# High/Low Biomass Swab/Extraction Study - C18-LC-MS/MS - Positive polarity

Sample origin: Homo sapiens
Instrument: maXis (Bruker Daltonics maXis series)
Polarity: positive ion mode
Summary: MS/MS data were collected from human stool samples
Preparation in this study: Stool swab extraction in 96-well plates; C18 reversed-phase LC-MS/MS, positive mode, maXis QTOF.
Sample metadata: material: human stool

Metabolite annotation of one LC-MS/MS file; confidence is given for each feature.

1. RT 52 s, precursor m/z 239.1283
105.0333 66 C7H5O+
109.1087 9
117.0902 18 C6H13O2+
134.0844 8
149.0680 7
153.0682 8
163.0753 100 C10H11O2+
164.0818 22
165.0825 8
184.9892 7
191.0576 7
195.0493 7
199.0711 8
201.0114 9
210.0688 8
221.2362 9
227.0434 7
229.0640 7
ID: Likely formula C13H18O4 ([M+H]+, ion C13H19O4+). Class: Benzene and substituted derivatives.
Structure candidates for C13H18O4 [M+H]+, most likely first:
1-(2-hydroxypropoxy)propan-2-yl benzoate, CC(O)COCC(C)OC(=O)c1ccccc1, p=0.38
1-(1-hydroxypropan-2-yloxy)propan-2-yl benzoate, CC(CO)OCC(C)OC(=O)c1ccccc1, p=0.08
other, p=0.54

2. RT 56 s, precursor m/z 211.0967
105.0339 69 C7H5O+
106.0416 11
109.1003 12 C8H13+
121.0638 10 C8H9O+
130.0131 11
144.0001 12
146.0827 11
146.9394 10
149.0592 100 C9H9O2+
150.0654 13
153.0915 12 C9H13O2+
154.0709 11
165.0605 13
177.0556 12 C10H9O3+
178.0570 10
179.0400 11
198.0624 12
201.0825 14
ID: The ion is C11H15O4+.
Structure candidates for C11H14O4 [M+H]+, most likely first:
2-(2-Hydroxyethoxy)ethyl benzoate, O=C(OCCOCCO)c1ccccc1, p=0.34
other, p=0.66

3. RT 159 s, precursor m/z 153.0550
91.0529 4 C7H7+
93.0342 30 C6H5O+
94.0347 4
95.0496 4 C6H7O+
103.0136 4
107.0746 3
108.0789 3
110.0391 4
118.0465 4
119.9246 4
122.0436 4
125.0594 29 C7H9O2+
126.0649 6
134.0544 4
135.0805 4
141.0516 3
146.0418 4
153.0548 100 C8H9O3+ (precursor)
ID: The ion is C8H9O3+.
Structure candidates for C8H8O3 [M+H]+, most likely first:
5-methoxy-4-oxocyclohexa-1,5-diene-1-carbaldehyde, COC1=CC(C=O)=CCC1=O, p=0.09
4-methoxy-3-methylcyclohexa-3,5-diene-1,2-dione, COC1=C(C)C(=O)C(=O)C=C1, p=0.07
3-(furan-3-yl)-2-methoxyprop-2-enal, COC(C=O)=Cc1ccoc1, p=0.04
other, p=0.80

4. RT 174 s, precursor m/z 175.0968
83.0837 31
86.0985 11
95.0868 8 C7H11+
111.0817 36 C7H11O+
113.0944 16
128.1451 8
129.0919 15 C7H13O2+
130.8829 9
131.1160 8
139.0777 17
151.0407 8
153.0387 8
154.0599 15
157.0872 100 C8H13O3+
158.0891 17
164.0674 9
173.0756 8
175.0975 63 C8H15O4+ (precursor)
ID: Likely formula C8H14O4 ([M+H]+, ion C8H15O4+).

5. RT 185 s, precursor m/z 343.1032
97.0281 5 C5H5O2+
105.0345 25 C7H5O+
127.0413 5
137.0605 8 C8H9O2+
140.0451 4
153.0943 4
155.0750 4
161.0939 4
163.0755 39 C10H11O2+
168.1185 5
172.1346 4
181.0498 100 C9H9O4+
182.0551 9
199.0608 12 C9H11O5+
315.0740 4
325.0916 8 C15H17O8+
341.1826 4
343.1075 11
ID: The ion is C15H19O9+.

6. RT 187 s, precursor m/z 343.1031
105.0341 21 C7H5O+
137.0590 26 C8H9O2+
139.0759 7 C8H11O2+
141.0541 6 C7H9O3+
155.1061 5 C9H15O2+
163.0755 69 C10H11O2+
164.0771 10
172.1327 6
181.0499 100 C9H9O4+
182.0538 13
199.0619 15 C9H11O5+
209.1168 6 C12H17O3+
295.1341 7
309.2041 6
325.0919 16 C15H17O8+
327.1551 6
327.1660 12
343.1043 18 C15H19O9+ (precursor)
ID: The ion is C15H19O9+.

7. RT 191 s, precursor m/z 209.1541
105.0334 12 C7H5O+
123.0792 28 C8H11O+
125.0625 12
133.1016 62 C10H13+
134.1033 26
135.0777 15
136.8380 12
137.0965 26 C9H13O+
138.1000 22
149.0588 50
149.1332 54 C11H17+
151.1113 43 C10H15O+
163.1475 15 C12H19+
173.1017 16
177.0569 25
191.1447 43 C13H19O+
193.1223 16 C12H17O2+
209.1522 100 C13H21O2+ (precursor)
ID: The ion is C13H21O2+.
Structure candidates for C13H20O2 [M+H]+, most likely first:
CC(=O)C=CC12OC1(C)CCCC2(C)C, p=0.23
hydroxy-beta-ionone, CC(=O)C=CC1=C(C)CC(O)CC1(C)C, p=0.04
other, p=0.73

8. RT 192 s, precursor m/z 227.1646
99.0439 14 C5H7O2+
109.1022 30 C8H13+
121.0997 12 C9H13+
123.0812 25 C8H11O+
125.0969 15 C8H13O+
127.1122 74 C8H15O+
128.1170 19
133.1013 14 C10H13+
149.1324 18 C11H17+
151.1126 34 C10H15O+
153.0930 14
167.1422 16 C11H19O+
169.1244 16
191.1415 16 C13H19O+
209.1523 100 C13H21O2+
210.1583 15
214.0876 14
227.1651 64 C13H23O3+ (precursor)
ID: The ion is C13H23O3+.

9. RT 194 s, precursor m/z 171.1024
79.0540 3
81.0694 3
83.0465 4
83.0853 11 C6H11+
83.1001 3
85.0669 3
91.0542 2
97.1016 62 C7H13+
98.1046 7
107.0855 17 C8H11+
108.0890 4
111.0795 4 C7H11O+
125.0966 100 C8H13O+
126.1006 7
135.0806 10 C9H11O+
143.1079 7 C8H15O2+
153.0910 8 C9H13O2+
171.1022 20 C9H15O3+ (precursor)
ID: The ion is C9H15O3+.

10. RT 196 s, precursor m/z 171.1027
79.0535 4 C6H7+
81.0699 3
83.0859 23 C6H11+
93.0691 8 C7H9+
97.1016 78 C7H13+
98.1042 9
101.0964 3
107.0859 19 C8H11+
111.0791 2
120.0641 2
125.0969 100 C8H13O+
126.0992 11
135.0823 12
143.1063 12 C8H15O2+
153.0923 15 C9H13O2+
153.1200 2
155.1061 2
171.1024 26 C9H15O3+ (precursor)
ID: The ion is C9H15O3+.

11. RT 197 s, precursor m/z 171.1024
81.0701 5 C6H9+
83.0483 5 C5H7O+
83.0865 10 C6H11+
87.0430 4 C4H7O2+
93.0692 4 C7H9+
97.1005 45 C7H13+
101.0968 3
107.0853 12 C8H11+
111.0816 4 C7H11O+
125.0247 3
125.0964 100 C8H13O+
126.0984 4
135.0808 8 C9H11O+
143.1072 4 C8H15O2+
153.0883 12
154.0943 3
155.1032 4
171.1012 16 C9H15O3+ (precursor)
ID: The ion is C9H15O3+.

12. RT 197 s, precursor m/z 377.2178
83.0851 3
97.0999 8 C7H13+
107.0848 3
125.0967 21 C8H13O+
135.0808 3
143.1069 4 C8H15O2+
171.1019 86 C9H15O3+
172.1042 9
173.1062 4
179.0688 3
189.1129 100 C9H17O4+
190.1169 6
191.1148 3
217.0901 2
245.0719 3
248.1390 6
249.1663 2
375.1432 2
ID: The ion is C18H33O8+. Class: Fatty Acyls.

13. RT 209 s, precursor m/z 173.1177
79.0504 4
81.0713 4 C6H9+
81.0874 4
83.0858 4 C6H11+
91.0543 4 C7H7+
93.0687 9 C7H9+
98.9758 4
109.1017 90 C8H13+
110.1019 8
119.0851 13 C9H11+
127.1129 5 C8H15O+
127.9269 6
137.0959 8 C9H13O+
150.0138 5
155.1071 100 C9H15O2+
156.1099 7
160.9903 4
173.1181 60 C9H17O3+ (precursor)
ID: The ion is C9H17O3+.

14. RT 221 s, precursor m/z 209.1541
99.0798 17 C6H11O+
105.0332 24 C7H5O+
109.1025 15 C8H13+
121.1049 17
123.0826 22
127.0749 18 C7H11O2+
133.1014 100 C10H13+
134.1024 24
135.0806 25 C9H11O+
137.0969 71 C9H13O+
149.0599 63
149.1335 45 C11H17+
153.0954 16
164.1043 16
165.1242 24
191.1431 43 C13H19O+
192.1461 16
209.1539 73 C13H21O2+ (precursor)
ID: The ion is C13H21O2+.
Structure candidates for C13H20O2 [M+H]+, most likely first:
CC(=O)C=CC12OC1(C)CCCC2(C)C, p=0.23
CC1=CC(=O)CC(C)(C)C1C=CC(C)O, p=0.03
Nectriatone C, CC(=O)C=CC1(C)C(C)CCC(=O)C1C, p=0.03
other, p=0.71

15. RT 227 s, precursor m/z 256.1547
86.0611 7 C4H8NO+
93.0540 4 C3H9O3+
97.0652 5 C6H9O+
99.0815 5 C6H11O+
105.0328 8 C7H5O+
107.0850 5 C8H11+
112.0760 100 C6H10NO+
113.0782 6
157.0815 5
163.0745 12 C10H11O2+
201.1270 5
210.1484 28 C12H20NO2+
210.1789 6
211.1525 7
212.2003 5
238.1429 45 C13H20NO3+
239.1521 5
256.1539 22 C13H22NO4+ (precursor)
ID: Likely formula C13H21NO4 ([M+H]+, ion C13H22NO4+).

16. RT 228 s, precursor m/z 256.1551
75.0954 7
86.0595 15 C4H8NO+
95.0499 7 C6H7O+
99.0430 13 C5H7O2+
99.0814 8 C6H11O+
111.0813 8 C7H11O+
112.0753 100 C6H10NO+
113.0825 17
138.9790 7
193.1712 8
210.1497 38 C12H20NO2+
212.1974 11
226.1243 7
238.1438 35 C13H20NO3+
239.1245 13
239.1485 9
239.1907 9
256.1528 10 C13H22NO4+ (precursor)
ID: Likely formula C13H21NO4 ([M+H]+, ion C13H22NO4+).

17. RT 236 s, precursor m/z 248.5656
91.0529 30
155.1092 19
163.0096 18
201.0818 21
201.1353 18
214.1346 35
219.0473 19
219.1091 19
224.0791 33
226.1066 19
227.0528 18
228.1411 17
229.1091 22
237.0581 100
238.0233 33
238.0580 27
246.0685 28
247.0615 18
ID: Unassigned.

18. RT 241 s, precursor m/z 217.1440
85.0643 5 C5H9O+
88.9106 3
91.0533 6 C7H7+
95.0880 4
97.0655 4 C6H9O+
107.0855 5 C8H11+
119.0835 3
121.0984 4
135.1163 18 C10H15+
153.1290 26 C10H17O+
155.0164 8
163.1104 4 C11H15O+
171.1392 6 C10H19O2+
195.0438 5
199.1330 26 C11H19O3+
200.0744 25
200.1377 7
217.1441 100 C11H21O4+ (precursor)
ID: The ion is C11H21O4+.
Structure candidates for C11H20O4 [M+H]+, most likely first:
Undecanedioic acid, O=C(O)CCCCCCCCCC(=O)O, p=0.32
other, p=0.68

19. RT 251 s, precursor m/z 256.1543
91.0548 4
99.0786 3
105.0332 26 C7H5O+
117.0897 5 C6H13O2+
160.9898 7
163.0760 100 C10H11O2+
163.1213 3
164.0787 12
177.0694 2
179.0015 4
191.0584 2
197.0116 6
197.0831 6
206.0851 2
214.0917 2
239.1279 25 C13H19O4+
240.1290 6
256.1543 3 C13H22NO4+ (precursor)
ID: Likely formula C13H18O4 ([M+NH4]+, ion C13H22NO4+). Class: Benzene and substituted derivatives.
Structure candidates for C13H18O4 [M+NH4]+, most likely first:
1-(2-hydroxypropoxy)propan-2-yl benzoate, CC(O)COCC(C)OC(=O)c1ccccc1, p=0.28
1-(1-hydroxypropan-2-yloxy)propan-2-yl benzoate, CC(CO)OCC(C)OC(=O)c1ccccc1, p=0.09
2-(2-hydroxypropoxy)propyl benzoate, CC(O)COC(C)COC(=O)c1ccccc1, p=0.07
2-(1-hydroxypropan-2-yloxy)propyl benzoate, CC(CO)OC(C)COC(=O)c1ccccc1, p=0.03
other, p=0.53

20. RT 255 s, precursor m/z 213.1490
85.0276 59 C4H5O2+
93.0702 14 C7H9+
123.1163 11 C9H15+
133.0993 25
135.1162 21 C10H15+
137.0951 10 C9H13O+
138.1109 8
149.0633 10
149.1321 28 C11H17+
153.1263 15 C10H17O+
159.1164 9 C12H15+
171.1028 27 C9H15O3+
172.1003 9
177.1286 15 C12H17O+
181.1774 9
195.1382 100 C12H19O2+
196.1423 12
213.1493 17 C12H21O3+ (precursor)
ID: The ion is C12H21O3+.
